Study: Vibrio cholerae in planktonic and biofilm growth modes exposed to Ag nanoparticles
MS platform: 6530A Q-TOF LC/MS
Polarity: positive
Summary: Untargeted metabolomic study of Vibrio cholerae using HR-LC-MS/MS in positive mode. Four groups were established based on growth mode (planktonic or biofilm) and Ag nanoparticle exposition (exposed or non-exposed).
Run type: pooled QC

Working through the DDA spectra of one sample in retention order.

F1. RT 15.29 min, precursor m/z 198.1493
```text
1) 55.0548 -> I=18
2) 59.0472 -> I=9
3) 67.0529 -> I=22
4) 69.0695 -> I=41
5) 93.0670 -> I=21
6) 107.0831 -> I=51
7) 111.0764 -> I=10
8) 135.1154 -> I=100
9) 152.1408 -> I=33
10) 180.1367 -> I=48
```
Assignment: The ion is C11H20NO2+.
Assigned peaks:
55.0548 C4H7+ (C7H13NO2 lost)
67.0529 C5H7+ (C6H13NO2 lost)
69.0695 C5H9+ (C6H11NO2 lost)
135.1154 C10H15+ (CH5NO2 lost)
180.1367 C11H18NO+ (H2O lost)

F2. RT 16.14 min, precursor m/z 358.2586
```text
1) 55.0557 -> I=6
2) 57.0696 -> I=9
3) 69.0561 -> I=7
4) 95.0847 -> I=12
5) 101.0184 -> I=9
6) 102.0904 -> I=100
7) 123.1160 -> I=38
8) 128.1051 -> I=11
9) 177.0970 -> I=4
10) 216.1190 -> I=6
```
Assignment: The ion is C19H36NO5+.
Assigned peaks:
57.0696 C4H9+
95.0847 C7H11+
102.0904 C5H12NO+
123.1160 C9H15+

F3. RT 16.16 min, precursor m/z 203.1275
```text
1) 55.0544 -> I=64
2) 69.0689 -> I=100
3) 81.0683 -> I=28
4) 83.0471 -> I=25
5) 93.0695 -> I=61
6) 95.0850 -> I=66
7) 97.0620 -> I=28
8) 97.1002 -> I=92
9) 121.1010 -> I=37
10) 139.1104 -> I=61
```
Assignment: Ion C10H19O4+, likely [M+H]+ of C10H18O4; structure open. Likely class: Fatty Acyls.
Assigned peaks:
55.0544 C4H7+ (C6H12O4 lost)
69.0689 C5H9+ (C5H10O4 lost)
93.0695 C7H9+ (C3H10O4 lost)
95.0850 C7H11+ (C3H8O4 lost)
97.1002 C7H13+ (C3H6O4 lost)
121.1010 C9H13+ (CH6O4 lost)
139.1104 C9H15O+ (CH2O2 + H2O lost)
